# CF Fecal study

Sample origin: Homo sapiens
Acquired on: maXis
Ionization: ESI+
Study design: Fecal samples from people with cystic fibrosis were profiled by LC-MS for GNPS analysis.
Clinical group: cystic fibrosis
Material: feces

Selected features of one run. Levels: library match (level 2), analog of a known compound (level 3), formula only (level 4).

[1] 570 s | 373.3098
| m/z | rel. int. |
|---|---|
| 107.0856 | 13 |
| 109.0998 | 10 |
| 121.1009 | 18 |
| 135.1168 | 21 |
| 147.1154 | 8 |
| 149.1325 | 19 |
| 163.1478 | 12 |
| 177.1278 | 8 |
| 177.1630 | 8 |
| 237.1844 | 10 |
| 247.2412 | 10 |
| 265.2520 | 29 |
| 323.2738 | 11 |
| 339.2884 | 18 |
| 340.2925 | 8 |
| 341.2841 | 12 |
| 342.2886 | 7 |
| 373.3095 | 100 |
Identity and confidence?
Composition C25H41O2+; not identified further.
Fragment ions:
107.0856 C8H11+
121.1009 C9H13+
135.1168 C10H15+
149.1325 C11H17+
163.1478 C12H19+
177.1278 C12H17O+
177.1630 C13H21+
237.1844 C15H25O2+
247.2412 C18H31+
265.2520 C18H33O+
323.2738 C24H35+ (loss of CH6O2)
341.2841 C24H37O+ (loss of CH4O)
373.3095 C25H41O2+ precursor
Chance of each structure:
0.27 COC(=O)CCC(C)C1CCC2C3CCC4CC(O)CCC4(C)C3CCC12C as [M+H-H2O]+
0.12 COC(=O)CCC(C)C1CCC2C3C=CC4CCCCC4(C)C3CCC12C as [M+H]+
0.06 COC(=O)CCC(C)C1CCC2C3CC=C4CC(C)CCC4C3CCC12C as [M+H]+
0.55 other

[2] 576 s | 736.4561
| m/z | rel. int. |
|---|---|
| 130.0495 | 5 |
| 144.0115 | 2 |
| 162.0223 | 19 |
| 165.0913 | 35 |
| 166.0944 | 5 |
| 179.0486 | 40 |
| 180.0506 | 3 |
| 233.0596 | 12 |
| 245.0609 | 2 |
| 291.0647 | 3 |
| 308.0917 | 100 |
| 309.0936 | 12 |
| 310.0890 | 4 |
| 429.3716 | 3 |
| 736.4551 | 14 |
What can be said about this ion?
Composition C39H66N3O8S+; not identified further.
Fragment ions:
130.0495 C5H8NO3+
162.0223 C5H8NO3S+
165.0913 C10H13O2+
310.0890 C18H16NO2S+
736.4551 C39H66N3O8S+ precursor

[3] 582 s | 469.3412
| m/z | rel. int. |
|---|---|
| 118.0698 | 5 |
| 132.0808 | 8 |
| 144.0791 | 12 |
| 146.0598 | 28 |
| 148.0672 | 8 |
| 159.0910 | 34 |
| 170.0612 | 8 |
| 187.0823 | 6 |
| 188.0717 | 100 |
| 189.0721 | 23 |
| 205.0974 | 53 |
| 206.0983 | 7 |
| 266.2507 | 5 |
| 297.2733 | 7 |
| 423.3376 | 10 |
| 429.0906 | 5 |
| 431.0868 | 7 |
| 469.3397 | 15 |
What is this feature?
[M+H]+ of FA 18:1 amide of tryptophan, C29H44N2O3; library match, given at the level the spectrum supports.
Fragment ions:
132.0808 C9H10N+
146.0598 C9H8NO+
159.0910 C10H11N2+
205.0974 C11H13N2O2+
423.3376 C28H43N2O+ (loss of CH2O2)
469.3397 C29H45N2O3+ precursor
